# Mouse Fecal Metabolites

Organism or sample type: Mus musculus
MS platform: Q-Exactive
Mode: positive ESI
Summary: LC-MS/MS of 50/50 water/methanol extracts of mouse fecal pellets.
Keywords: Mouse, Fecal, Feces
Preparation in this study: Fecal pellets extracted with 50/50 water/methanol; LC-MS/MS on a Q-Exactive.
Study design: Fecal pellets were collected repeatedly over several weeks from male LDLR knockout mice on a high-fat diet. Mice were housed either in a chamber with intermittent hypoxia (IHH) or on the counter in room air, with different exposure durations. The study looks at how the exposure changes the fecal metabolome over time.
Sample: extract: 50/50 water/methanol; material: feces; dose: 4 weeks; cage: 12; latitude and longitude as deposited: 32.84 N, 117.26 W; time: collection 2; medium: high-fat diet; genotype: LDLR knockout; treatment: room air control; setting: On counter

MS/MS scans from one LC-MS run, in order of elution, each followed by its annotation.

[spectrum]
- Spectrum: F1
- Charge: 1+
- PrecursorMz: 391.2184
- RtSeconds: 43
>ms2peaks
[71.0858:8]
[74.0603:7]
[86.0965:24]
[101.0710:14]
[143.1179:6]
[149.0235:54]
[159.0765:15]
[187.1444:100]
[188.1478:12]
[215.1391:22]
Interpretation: C16H31N4O7+; most likely C16H30N4O7 as [M+H]+. No structure assigned. Likely class: Polypeptides.
Peak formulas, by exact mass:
215.1391 = C10H19N2O3+
187.1444 = C9H19N2O2+
159.0765 = C6H11N2O3+
149.0235 = C8H5O3+
143.1179 = C7H15N2O+
101.0710 = C4H9N2O+
86.0965 = C5H12N+
74.0603 = C3H8NO+
71.0858 = C5H11+

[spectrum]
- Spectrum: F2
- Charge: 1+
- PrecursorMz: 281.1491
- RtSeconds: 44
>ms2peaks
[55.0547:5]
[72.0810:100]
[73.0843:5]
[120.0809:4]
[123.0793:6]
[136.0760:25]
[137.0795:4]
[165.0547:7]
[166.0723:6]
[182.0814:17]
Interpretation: C14H21N2O4+; most likely C14H20N2O4 as [M+H]+. No structure assigned. Likely class: Carboxylic acids and derivatives.
Peak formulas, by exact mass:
182.0814 = C9H12NO3+ (loss of C5H9NO)
165.0547 = C9H9O3+
136.0760 = C8H10NO+
120.0809 = C8H10N+
72.0810 = C4H10N+
55.0547 = C4H7+
Chance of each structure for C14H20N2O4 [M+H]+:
Val-Tyr, CC(C)C(N)C(=O)NC(Cc1ccc(O)cc1)C(=O)O 0.24
other 0.76

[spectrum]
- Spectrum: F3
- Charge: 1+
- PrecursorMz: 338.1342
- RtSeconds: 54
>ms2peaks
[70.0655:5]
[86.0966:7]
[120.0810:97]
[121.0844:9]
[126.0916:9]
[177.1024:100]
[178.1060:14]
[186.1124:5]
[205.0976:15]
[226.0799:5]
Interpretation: C15H20N3O6+; most likely C15H19N3O6 as [M+H]+. No structure assigned.
Peak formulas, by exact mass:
205.0976 = C11H13N2O2+
186.1124 = C9H16NO3+
177.1024 = C10H13N2O+
126.0916 = C7H12NO+
120.0810 = C8H10N+
86.0966 = C5H12N+
70.0655 = C4H8N+
Chance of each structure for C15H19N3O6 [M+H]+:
Gly-Phe-Asp, NCC(=O)NC(Cc1ccccc1)C(=O)NC(CC(=O)O)C(=O)O 0.49
other 0.51

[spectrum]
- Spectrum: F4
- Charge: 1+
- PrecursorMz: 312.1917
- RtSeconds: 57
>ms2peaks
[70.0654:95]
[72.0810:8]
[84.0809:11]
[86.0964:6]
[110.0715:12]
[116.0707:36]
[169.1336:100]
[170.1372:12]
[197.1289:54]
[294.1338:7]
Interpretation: C15H26N3O4+; most likely C15H25N3O4 as [M+H]+. No structure assigned.
Peak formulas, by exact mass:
197.1289 = C10H17N2O2+
169.1336 = C9H17N2O+
116.0707 = C5H10NO2+
110.0715 = C5H8N3+
86.0964 = C5H12N+
84.0809 = C5H10N+
72.0810 = C4H10N+
70.0654 = C4H8N+
Chance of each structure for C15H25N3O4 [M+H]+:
Pro-Val-Pro, CC(C)C(NC(=O)C1CCCN1)C(=O)N1CCCC1C(=O)O 0.30
Val-pro-pro, CC(C)C(N)C(=O)N1CCCC1C(=O)N1CCCC1C(=O)O 0.12
other 0.58

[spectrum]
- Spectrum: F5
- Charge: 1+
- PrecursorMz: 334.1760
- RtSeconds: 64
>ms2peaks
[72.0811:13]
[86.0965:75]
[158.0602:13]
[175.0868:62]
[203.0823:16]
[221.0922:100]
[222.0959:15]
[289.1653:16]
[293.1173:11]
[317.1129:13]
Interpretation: C17H24N3O4+; most likely C17H23N3O4 as [M+H]+. No structure assigned.
Peak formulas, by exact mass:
221.0922 = C11H13N2O3+
203.0823 = C11H11N2O2+
175.0868 = C10H11N2O+
158.0602 = C10H8NO+
86.0965 = C5H12N+
72.0811 = C4H10N+
Chance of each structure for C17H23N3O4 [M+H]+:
CC(C)CC(N)C(=O)NC(CC1C(=O)Nc2ccccc21)C(=O)O (in silico) 0.11
other 0.89

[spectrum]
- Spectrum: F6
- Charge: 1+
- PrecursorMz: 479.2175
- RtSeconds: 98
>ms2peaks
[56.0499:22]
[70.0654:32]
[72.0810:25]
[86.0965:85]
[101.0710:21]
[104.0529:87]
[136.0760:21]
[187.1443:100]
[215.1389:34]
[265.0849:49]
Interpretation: C19H35N4O8S+; most likely C19H34N4O8S as [M+H]+. No structure assigned.
Peak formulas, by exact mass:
265.0849 = C9H17N2O5S+
215.1389 = C10H19N2O3+
187.1443 = C9H19N2O2+
136.0760 = C8H10NO+
104.0529 = C4H10NS+
101.0710 = C4H9N2O+
86.0965 = C5H12N+
72.0810 = C4H10N+
70.0654 = C4H8N+
56.0499 = C3H6N+

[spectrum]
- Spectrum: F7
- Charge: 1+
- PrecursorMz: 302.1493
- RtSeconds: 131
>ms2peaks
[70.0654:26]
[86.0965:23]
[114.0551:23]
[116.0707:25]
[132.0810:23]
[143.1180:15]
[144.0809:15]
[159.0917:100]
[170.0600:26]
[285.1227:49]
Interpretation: [M+H]+ of C16H19N3O3: trp-pro, NC(Cc1c[nH]c2ccccc12)C(=O)N1CCCC1C(=O)O, or an isomer much like it.
Peak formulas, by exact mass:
285.1227 = C16H17N2O3+ (loss of NH3)
170.0600 = C11H8NO+
159.0917 = C10H11N2+
144.0809 = C10H10N+
143.1180 = C7H15N2O+
132.0810 = C9H10N+
116.0707 = C5H10NO2+
114.0551 = C5H8NO2+
86.0965 = C5H12N+
70.0654 = C4H8N+
Chance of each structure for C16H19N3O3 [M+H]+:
trp-pro, NC(Cc1c[nH]c2ccccc12)C(=O)N1CCCC1C(=O)O 0.90
other 0.10

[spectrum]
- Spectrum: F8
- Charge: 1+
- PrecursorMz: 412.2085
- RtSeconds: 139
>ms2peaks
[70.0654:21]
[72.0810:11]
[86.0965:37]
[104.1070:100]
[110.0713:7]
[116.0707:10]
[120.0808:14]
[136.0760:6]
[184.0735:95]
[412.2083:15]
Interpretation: C17H35NO8P+; most likely C17H34NO8P as [M+H]+. No structure assigned.
Peak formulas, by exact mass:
412.2083 = precursor
184.0735 = C5H15NO4P+
136.0760 = C8H10NO+
120.0808 = C8H10N+
116.0707 = C5H10NO2+
104.1070 = C5H14NO+
86.0965 = C5H12N+
72.0810 = C4H10N+
70.0654 = C4H8N+

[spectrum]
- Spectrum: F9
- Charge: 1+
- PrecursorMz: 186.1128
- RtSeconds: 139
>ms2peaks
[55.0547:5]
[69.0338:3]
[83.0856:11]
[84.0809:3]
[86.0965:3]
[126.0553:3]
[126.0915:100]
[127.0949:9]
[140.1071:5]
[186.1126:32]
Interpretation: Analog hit: Levetiracetam acid | CCC(C(=O)O)N1CCCC1=O | [M+H]+ | delta +14.0157 | +CH2. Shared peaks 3, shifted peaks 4. Likely C9H15NO3, observed as [M+H]+. The formula is firmer than the structure.
Peak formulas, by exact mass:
186.1126 = precursor
140.1071 = C8H14NO+ (loss of CH2O2)
126.0915 = C7H12NO+ (loss of C2H4O2)
84.0809 = C5H10N+
69.0338 = C4H5O+
55.0547 = C4H7+

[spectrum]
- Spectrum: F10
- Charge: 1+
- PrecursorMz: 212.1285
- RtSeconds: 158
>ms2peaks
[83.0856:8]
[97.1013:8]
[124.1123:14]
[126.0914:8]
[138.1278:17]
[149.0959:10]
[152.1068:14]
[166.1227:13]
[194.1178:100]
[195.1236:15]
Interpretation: C11H18NO3+; most likely C11H17NO3 as [M+H]+. No structure assigned.
Peak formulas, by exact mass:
194.1178 = C11H16NO2+ (loss of H2O)
166.1227 = C10H16NO+ (loss of CH2O2)
152.1068 = C9H14NO+ (loss of C2H4O2)
149.0959 = C10H13O+ (loss of CH5NO2)
138.1278 = C9H16N+ (loss of C2H2O3)
126.0914 = C7H12NO+ (loss of C4H6O2)
124.1123 = C8H14N+ (loss of C3H4O3)
97.1013 = C7H13+
83.0856 = C6H11+

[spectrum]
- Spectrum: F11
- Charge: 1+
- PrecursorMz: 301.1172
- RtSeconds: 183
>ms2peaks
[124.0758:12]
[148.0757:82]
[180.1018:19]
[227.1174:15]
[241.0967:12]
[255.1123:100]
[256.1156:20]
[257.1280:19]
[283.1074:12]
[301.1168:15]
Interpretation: C16H17N2O4+; most likely C16H16N2O4 as [M+H]+. No structure assigned.
Peak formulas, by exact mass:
301.1168 = precursor
283.1074 = C16H15N2O3+ (loss of H2O)
257.1280 = C15H17N2O2+ (loss of CO2)
255.1123 = C15H15N2O2+ (loss of CH2O2)
241.0967 = C14H13N2O2+ (loss of C2H4O2)
227.1174 = C14H15N2O+ (loss of C2H2O3)
180.1018 = C10H14NO2+
148.0757 = C9H10NO+
124.0758 = C7H10NO+

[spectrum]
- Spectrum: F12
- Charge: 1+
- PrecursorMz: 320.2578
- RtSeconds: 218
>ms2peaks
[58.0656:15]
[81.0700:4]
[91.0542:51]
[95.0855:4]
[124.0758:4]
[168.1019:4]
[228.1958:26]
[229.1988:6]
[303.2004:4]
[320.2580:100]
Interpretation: C20H34NO2+; most likely C20H34NO2 as [M]+. No structure assigned.
Peak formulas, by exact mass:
320.2580 = precursor
228.1958 = C13H26NO2+ (loss of C7H8)
168.1019 = C9H14NO2+
124.0758 = C7H10NO+
95.0855 = C7H11+
91.0542 = C7H7+
81.0700 = C6H9+
58.0656 = C3H8N+
Chance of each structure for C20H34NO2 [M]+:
C[N+](C)(CCCCCCCCCCC(=O)O)Cc1ccccc1 (in silico) 0.17
other 0.83

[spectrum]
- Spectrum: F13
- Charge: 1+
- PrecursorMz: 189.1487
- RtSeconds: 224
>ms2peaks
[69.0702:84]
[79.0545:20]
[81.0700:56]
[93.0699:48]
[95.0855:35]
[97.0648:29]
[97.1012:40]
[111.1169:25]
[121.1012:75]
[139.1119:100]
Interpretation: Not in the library, but it fragments like 10-Methoxy-10-oxodecanoic acid (COC(=O)CCCCCCCCC(=O)O) offset by -27.9949 = -CO. (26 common, 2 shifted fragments) Ion C10H21O3+, neutral C10H20O3. The formula is firmer than the structure.
Peak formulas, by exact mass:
139.1119 = C9H15O+ (loss of CH6O2)
121.1012 = C9H13+ (loss of CH8O3)
111.1169 = C8H15+ (loss of C2H6O3)
97.1012 = C7H13+ (loss of C3H8O3)
97.0648 = C6H9O+ (loss of C4H12O2)
95.0855 = C7H11+ (loss of C3H10O3)
93.0699 = C7H9+ (loss of C3H12O3)
81.0700 = C6H9+
79.0545 = C6H7+
69.0702 = C5H9+

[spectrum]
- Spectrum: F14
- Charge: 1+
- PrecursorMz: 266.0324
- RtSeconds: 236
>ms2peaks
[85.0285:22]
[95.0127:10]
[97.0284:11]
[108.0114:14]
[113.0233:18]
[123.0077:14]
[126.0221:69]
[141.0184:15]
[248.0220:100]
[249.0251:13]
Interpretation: Ion formula C8H12NO7S+; adduct and structure open.
Peak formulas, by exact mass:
248.0220 = C8H10NO6S+ (loss of H2O)
141.0184 = C6H5O4+
126.0221 = C2H8NO3S+
113.0233 = C5H5O3+
108.0114 = C2H6NO2S+
97.0284 = C5H5O2+
95.0127 = C5H3O2+
85.0285 = C4H5O2+

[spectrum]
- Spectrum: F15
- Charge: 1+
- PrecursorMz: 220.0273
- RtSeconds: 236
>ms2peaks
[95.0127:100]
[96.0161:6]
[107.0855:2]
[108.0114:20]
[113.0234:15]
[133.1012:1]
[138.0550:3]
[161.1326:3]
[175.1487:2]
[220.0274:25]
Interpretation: C7H10NO5S+; most likely C7H9NO5S as [M+H]+. No structure assigned. Likely class: Furans.
Peak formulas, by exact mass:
220.0274 = precursor
113.0234 = C5H5O3+
108.0114 = C2H6NO2S+
95.0127 = C5H3O2+
Chance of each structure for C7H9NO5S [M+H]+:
O=C(NCCS(=O)(=O)O)c1ccco1 (in silico) 0.22
other 0.78

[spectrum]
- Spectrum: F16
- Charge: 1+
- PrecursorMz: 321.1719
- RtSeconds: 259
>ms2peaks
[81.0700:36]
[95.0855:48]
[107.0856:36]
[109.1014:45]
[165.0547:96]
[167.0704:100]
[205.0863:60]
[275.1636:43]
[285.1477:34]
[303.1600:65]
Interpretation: Ion formula C18H25O5+; adduct and structure open.
Peak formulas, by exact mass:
303.1600 = C18H23O4+ (loss of H2O)
285.1477 = C18H21O3+ (loss of 2 H2O)
275.1636 = C17H23O3+ (loss of CH2O2)
205.0863 = C12H13O3+
167.0704 = C9H11O3+
165.0547 = C9H9O3+
109.1014 = C8H13+
107.0856 = C8H11+
95.0855 = C7H11+
81.0700 = C6H9+

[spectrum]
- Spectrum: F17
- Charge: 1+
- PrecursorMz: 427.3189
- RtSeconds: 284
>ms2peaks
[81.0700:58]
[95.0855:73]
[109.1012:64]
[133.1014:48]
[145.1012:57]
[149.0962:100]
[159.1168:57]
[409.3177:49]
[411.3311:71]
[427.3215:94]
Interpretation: Ion formula C28H43O3+; adduct and structure open.
Peak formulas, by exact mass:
427.3215 = precursor
159.1168 = C12H15+
149.0962 = C10H13O+
145.1012 = C11H13+
133.1014 = C10H13+
109.1012 = C8H13+
95.0855 = C7H11+
81.0700 = C6H9+

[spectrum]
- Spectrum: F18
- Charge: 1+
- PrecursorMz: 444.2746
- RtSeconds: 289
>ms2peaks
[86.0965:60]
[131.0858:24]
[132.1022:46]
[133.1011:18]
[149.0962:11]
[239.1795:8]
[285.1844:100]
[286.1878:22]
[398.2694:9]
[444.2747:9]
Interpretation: C26H38NO5+; most likely C26H37NO5 as [M+H]+. No structure assigned.
Peak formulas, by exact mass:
444.2747 = precursor
398.2694 = C25H36NO3+ (loss of CH2O2)
285.1844 = C19H25O2+
239.1795 = C18H23+
149.0962 = C10H13O+
133.1011 = C10H13+
132.1022 = C6H14NO2+
131.0858 = C10H11+
86.0965 = C5H12N+
Chance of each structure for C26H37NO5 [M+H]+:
CCC(C)C(NC(=O)C(C)c1ccc2c(c1)CCC1C(C)(C(=O)O)CCCC21C)C(=O)O (in silico) 0.10
other 0.90

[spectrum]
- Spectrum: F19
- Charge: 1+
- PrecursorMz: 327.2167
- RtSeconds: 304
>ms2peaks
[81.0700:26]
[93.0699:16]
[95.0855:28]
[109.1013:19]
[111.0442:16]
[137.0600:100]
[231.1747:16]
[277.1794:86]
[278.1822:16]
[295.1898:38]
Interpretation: C18H31O5+; most likely C18H30O5 as [M+H]+. No structure assigned.
Peak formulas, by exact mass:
295.1898 = C17H27O4+ (loss of CH4O)
277.1794 = C17H25O3+ (loss of CH6O2)
231.1747 = C16H23O+ (loss of C2H8O4)
137.0600 = C8H9O2+
111.0442 = C6H7O2+
109.1013 = C8H13+
95.0855 = C7H11+
93.0699 = C7H9+
81.0700 = C6H9+

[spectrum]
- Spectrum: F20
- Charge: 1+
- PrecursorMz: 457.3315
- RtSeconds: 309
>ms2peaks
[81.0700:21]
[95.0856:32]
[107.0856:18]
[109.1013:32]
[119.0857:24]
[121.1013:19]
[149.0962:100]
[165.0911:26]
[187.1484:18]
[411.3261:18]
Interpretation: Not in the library, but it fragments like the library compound (CC1(C(=O)O)CCC2(C)CCC3(C)C(=C2C1)CC(=O)C1C2(C)CCC(=O)C(C)(C)C2CCC13C) offset by -12.0000 = -C. 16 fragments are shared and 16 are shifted. So [M+H]+ of C29H44O4. The link is tentative.
Peak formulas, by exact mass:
411.3261 = C28H43O2+ (loss of CH2O2)
187.1484 = C14H19+
149.0962 = C10H13O+
121.1013 = C9H13+
119.0857 = C9H11+
109.1013 = C8H13+
107.0856 = C8H11+
95.0856 = C7H11+
81.0700 = C6H9+

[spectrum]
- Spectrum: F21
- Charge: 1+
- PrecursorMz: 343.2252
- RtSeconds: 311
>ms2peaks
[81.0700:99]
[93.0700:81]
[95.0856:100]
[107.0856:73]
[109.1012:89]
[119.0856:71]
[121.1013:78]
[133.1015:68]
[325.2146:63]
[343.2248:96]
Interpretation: Ion formula C20H32NaO3+; adduct and structure open.
Peak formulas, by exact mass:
343.2248 = precursor
325.2146 = C20H30NaO2+ (loss of H2O)
133.1015 = C10H13+
121.1013 = C9H13+
119.0856 = C9H11+
109.1012 = C8H13+
107.0856 = C8H11+
95.0856 = C7H11+
93.0700 = C7H9+
81.0700 = C6H9+

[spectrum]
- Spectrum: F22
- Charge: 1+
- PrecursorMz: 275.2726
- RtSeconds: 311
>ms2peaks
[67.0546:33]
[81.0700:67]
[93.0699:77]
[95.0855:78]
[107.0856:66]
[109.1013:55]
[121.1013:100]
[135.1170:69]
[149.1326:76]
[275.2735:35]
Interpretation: Ion formula C20H35+; adduct and structure open.
Peak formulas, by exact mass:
275.2735 = precursor
149.1326 = C11H17+
135.1170 = C10H15+
121.1013 = C9H13+
109.1013 = C8H13+
107.0856 = C8H11+
95.0855 = C7H11+
93.0699 = C7H9+
81.0700 = C6H9+
67.0546 = C5H7+

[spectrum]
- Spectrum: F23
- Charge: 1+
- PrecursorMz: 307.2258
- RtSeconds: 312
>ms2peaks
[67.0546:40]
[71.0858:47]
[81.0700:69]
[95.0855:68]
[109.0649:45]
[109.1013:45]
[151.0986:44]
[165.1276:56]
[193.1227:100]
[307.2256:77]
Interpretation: Level 3: related to FA 18:3;O, with +C (+12.0000 Da). (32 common, 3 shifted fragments) Ion C19H31O3+, neutral C19H30O3. The formula is firmer than the structure.
Peak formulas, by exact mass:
307.2256 = precursor
165.1276 = C11H17O+
109.1013 = C8H13+
109.0649 = C7H9O+
95.0855 = C7H11+
81.0700 = C6H9+
71.0858 = C5H11+
67.0546 = C5H7+

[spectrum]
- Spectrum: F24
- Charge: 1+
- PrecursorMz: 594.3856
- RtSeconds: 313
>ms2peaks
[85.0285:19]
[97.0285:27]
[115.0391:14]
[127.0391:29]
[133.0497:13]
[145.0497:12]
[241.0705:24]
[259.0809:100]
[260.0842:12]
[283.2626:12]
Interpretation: C29H56NO11+; most likely C29H52O11 as [M+NH4]+. No structure assigned.
Peak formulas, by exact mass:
283.2626 = C18H35O2+
259.0809 = C11H15O7+
241.0705 = C11H13O6+
145.0497 = C6H9O4+
133.0497 = C5H9O4+
127.0391 = C6H7O3+
115.0391 = C5H7O3+
97.0285 = C5H5O2+
85.0285 = C4H5O2+

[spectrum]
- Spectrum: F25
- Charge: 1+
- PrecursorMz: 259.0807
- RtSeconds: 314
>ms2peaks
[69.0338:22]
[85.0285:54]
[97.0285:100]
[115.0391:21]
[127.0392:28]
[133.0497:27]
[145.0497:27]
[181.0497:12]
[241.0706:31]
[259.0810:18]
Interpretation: Ion formula C11H15O7+; adduct and structure open. Co-elutes with F24, which gives this ion as a fragment: possibly formed in the source.
Peak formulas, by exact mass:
259.0810 = precursor
241.0706 = C11H13O6+ (loss of H2O)
181.0497 = C9H9O4+ (loss of C2H6O3)
145.0497 = C6H9O4+
133.0497 = C5H9O4+
127.0392 = C6H7O3+
115.0391 = C5H7O3+
97.0285 = C5H5O2+
85.0285 = C4H5O2+
69.0338 = C4H5O+

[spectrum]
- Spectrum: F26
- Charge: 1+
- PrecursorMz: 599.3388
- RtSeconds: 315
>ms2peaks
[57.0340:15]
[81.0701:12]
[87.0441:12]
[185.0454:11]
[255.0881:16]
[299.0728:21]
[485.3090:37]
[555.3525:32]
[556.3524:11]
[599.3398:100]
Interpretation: C29H52NaO11+; most likely C29H52O11 as [M+Na]+. No structure assigned. This ion alone may not settle the call.
Peak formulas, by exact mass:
599.3398 = precursor
555.3525 = C28H52NaO9+ (loss of CO2)
299.0728 = C11H16NaO8+
255.0881 = C12H15O6+
185.0454 = C8H9O5+
87.0441 = C4H7O2+
81.0701 = C6H9+
57.0340 = C3H5O+

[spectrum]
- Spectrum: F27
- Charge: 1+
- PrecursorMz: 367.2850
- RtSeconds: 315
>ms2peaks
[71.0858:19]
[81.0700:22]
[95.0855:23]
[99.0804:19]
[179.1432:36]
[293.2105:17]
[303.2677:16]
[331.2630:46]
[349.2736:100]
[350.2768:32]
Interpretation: C22H39O4+; most likely C22H38O4 as [M+H]+. No structure assigned.
Peak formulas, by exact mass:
349.2736 = C22H37O3+ (loss of H2O)
331.2630 = C22H35O2+ (loss of 2 H2O)
303.2677 = C21H35O+ (loss of CH2O2 + H2O)
293.2105 = C18H29O3+ (loss of C4H10O)
179.1432 = C12H19O+
99.0804 = C6H11O+
95.0855 = C7H11+
81.0700 = C6H9+
71.0858 = C5H11+

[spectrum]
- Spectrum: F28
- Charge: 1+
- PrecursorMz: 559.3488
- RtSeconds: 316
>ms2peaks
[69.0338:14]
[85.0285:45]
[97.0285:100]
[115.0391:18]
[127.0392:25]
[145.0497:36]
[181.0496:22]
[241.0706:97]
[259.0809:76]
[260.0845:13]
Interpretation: Ion formula C29H51O10+; adduct and structure open.
Peak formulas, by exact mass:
259.0809 = C11H15O7+
241.0706 = C11H13O6+
181.0496 = C9H9O4+
145.0497 = C6H9O4+
127.0392 = C6H7O3+
115.0391 = C5H7O3+
97.0285 = C5H5O2+
85.0285 = C4H5O2+
69.0338 = C4H5O+
